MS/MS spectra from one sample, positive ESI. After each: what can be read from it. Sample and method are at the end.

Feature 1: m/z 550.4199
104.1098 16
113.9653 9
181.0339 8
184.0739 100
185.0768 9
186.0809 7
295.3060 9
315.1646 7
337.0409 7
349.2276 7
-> The ion is C29H61NO6P+. RT 484 s.
Structure candidates, most likely first: CCCCCCCCCCCCCCCCCCOCC1(COP(=O)([O-])OCC[N+](C)(C)C)CCCO1 as [M+H]+ 0.15; 2-acetyloxydocosyl 2-(trimethylazaniumyl)ethyl phosphate, CCCCCCCCCCCCCCCCCCCCC(COP(=O)([O-])OCC[N+](C)(C)C)OC(C)=O as [M+H]+ 0.04; CCCCCCCCCCCCCCCCCCOCC1(COP(=O)(O)OCC[N+](C)(C)C)CCCO1 as [M]+ 0.03; other 0.78

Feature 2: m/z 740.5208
111.1188 9
164.0108 18 C4H7NO4P+
184.0737 69
577.5196 20 C37H69O4+
601.5121 20
603.5333 100 C39H71O4+
681.4749 11 C38H68NO7P+•
683.4971 11
697.4705 12 C38H68NO8P+•
740.5203 27 C41H75NO8P+ (precursor)
-> The ion is C41H75NO8P+. RT 714 s.

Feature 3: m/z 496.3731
95.0866 5 C7H11+
104.1105 38
104.1372 5
125.0050 6
181.0262 8 C5H10O5P+
184.0728 100
185.0736 6
353.2988 16
354.3064 6
496.3680 19
-> Ion C25H55NO6P+, likely [M+H]+ of C25H54NO6P; structure open. RT 426 s.
Structure candidates for C25H54NO6P [M+H]+, most likely first: 1-O-hexadecyl-2-C-methyl-3-phosphatidylcholine, CCCCCCCCCCCCCCCCOCC(C)(O)COP(=O)([O-])OCC[N+](C)(C)C 0.22; 1-O-Hexadecyl-2-O-methyl-rac-glycero-3-phosphocholine, CCCCCCCCCCCCCCCCOCC(COP(=O)([O-])OCC[N+](C)(C)C)OC 0.05; other 0.73

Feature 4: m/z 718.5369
184.0745 65
248.2449 7
265.2494 15
339.2874 7
340.3028 7
575.4926 10
576.5045 8
577.5212 100 C37H69O4+
578.5178 36 C36H68NO4+
579.5227 9
-> The ion is C39H77NO8P+. RT 708 s.

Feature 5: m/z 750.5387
164.0098 20
184.0733 100
185.0769 10
361.2719 26 C21H38NaO3+
389.3037 15
605.5448 18
606.5510 14
607.5483 11
707.4939 14
750.5410 13 C41H78NNaO7P+ (precursor)
-> The ion is C41H78NNaO7P+. Another ion of the same compound would help confirm this. RT 780 s.

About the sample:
Sample origin: Homo sapiens
Mass spectrometer: maXis
Preparation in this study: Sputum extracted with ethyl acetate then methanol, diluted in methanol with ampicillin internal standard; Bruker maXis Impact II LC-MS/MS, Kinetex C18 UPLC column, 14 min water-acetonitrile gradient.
Extract: ethyl acetate and methanol
Clinical group: cystic fibrosis
Material: sputum
Method: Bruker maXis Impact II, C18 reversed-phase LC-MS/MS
Data set: Longitudinal CF Sputum Samples
